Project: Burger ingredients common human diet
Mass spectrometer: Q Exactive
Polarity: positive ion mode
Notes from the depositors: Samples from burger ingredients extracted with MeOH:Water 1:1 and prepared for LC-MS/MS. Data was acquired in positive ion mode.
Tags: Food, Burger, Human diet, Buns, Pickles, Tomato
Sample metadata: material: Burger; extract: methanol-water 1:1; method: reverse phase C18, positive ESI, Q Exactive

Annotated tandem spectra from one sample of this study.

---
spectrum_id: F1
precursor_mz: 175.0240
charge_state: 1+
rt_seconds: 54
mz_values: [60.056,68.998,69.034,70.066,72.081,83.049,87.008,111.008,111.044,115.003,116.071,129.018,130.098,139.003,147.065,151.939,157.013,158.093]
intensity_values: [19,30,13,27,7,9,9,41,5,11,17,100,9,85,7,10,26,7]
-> Level 4: C6H7O6+.
Annotated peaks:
68.998: C3HO2+
69.034: C4H5O+
87.008: C3H3O3+ (loss of C3H4O3)
111.008: C5H3O3+ (loss of CH2O2 + H2O)
115.003: C4H3O4+ (loss of C2H4O2)
129.018: C5H5O4+ (loss of CH2O2)
157.013: C6H5O5+ (loss of H2O)

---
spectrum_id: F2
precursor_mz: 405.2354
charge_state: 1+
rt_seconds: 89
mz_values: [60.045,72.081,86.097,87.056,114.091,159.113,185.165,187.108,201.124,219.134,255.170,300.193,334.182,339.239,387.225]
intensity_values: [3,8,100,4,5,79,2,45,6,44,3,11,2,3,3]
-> C17H33N4O7+; most likely C17H32N4O7 as [M+H]+. No structure assigned.
Possible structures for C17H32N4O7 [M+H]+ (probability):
CC(C)CC(NC(=O)C(NC(=O)C(N)CO)C(C)C)C(=O)NC(CO)C(=O)O, p=44%
CCC(C)C(NC(=O)C(NC(=O)C(N)CO)C(C)C)C(=O)NC(CO)C(=O)O (in silico), p=4%
something else, p=52%
Annotated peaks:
72.081: C4H10N+
86.097: C5H12N+
87.056: C3H7N2O+
114.091: C6H12NO+
159.113: C7H15N2O2+
187.108: C8H15N2O3+
201.124: C9H17N2O3+
219.134: C9H19N2O4+
300.193: C14H26N3O4+

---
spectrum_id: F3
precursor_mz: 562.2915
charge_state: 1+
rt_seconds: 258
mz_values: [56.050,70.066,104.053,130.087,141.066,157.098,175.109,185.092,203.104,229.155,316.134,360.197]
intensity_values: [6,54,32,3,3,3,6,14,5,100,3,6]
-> C24H44N5O8S+; most likely C24H43N5O8S as [M+H]+. No structure assigned.
Possible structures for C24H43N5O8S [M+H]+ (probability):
CSCCC(NC(=O)C(NC(=O)C(N)C(C)O)C(C)O)C(=O)N1CCCC1C(=O)NC(CC(C)C)C(=O)O (in silico), p=7%
CCC(C)C(NC(=O)C1CCCN1C(=O)C(CCSC)NC(=O)C(NC(=O)C(N)C(C)O)C(C)O)C(=O)O (in silico), p=5%
something else, p=88%
Annotated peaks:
56.050: C3H6N+
70.066: C4H8N+
104.053: C4H10NS+
175.109: C7H15N2O3+
185.092: C8H13N2O3+
203.104: C8H15N2O4+
229.155: C11H21N2O3+

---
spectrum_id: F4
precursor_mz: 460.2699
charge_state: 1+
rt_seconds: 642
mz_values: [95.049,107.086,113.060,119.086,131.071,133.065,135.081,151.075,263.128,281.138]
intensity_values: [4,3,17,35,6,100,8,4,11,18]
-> Tentative composition C26H38NO6+.
Annotated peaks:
113.060: C6H9O2+
119.086: C9H11+
131.071: C6H11O3+
133.065: C9H9O+
135.081: C9H11O+
263.128: C15H19O4+
281.138: C15H21O5+

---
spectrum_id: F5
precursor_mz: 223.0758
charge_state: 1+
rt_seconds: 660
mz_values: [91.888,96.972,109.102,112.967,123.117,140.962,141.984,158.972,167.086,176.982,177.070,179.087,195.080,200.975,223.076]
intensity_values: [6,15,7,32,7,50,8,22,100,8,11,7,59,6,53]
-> Composition C15H11O2+; not identified further.
Annotated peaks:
167.086: C13H11+ (loss of C2O2)
177.070: C14H9+ (loss of CH2O2)
195.080: C14H11O+ (loss of CO)
223.076: precursor

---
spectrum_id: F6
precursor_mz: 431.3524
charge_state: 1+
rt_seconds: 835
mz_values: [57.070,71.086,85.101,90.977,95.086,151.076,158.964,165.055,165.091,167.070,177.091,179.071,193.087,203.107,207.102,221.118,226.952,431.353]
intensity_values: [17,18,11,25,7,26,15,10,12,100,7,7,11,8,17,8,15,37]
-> Composition C28H47O3+; not identified further. Class: Prenol lipids.
Annotated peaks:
57.070: C4H9+
71.086: C5H11+
85.101: C6H13+
95.086: C7H11+
151.076: C9H11O2+
165.055: C9H9O3+
165.091: C10H13O2+
167.070: C9H11O3+
177.091: C11H13O2+
179.071: C10H11O3+
193.087: C11H13O3+
203.107: C13H15O2+
207.102: C12H15O3+
221.118: C13H17O3+
431.353: precursor
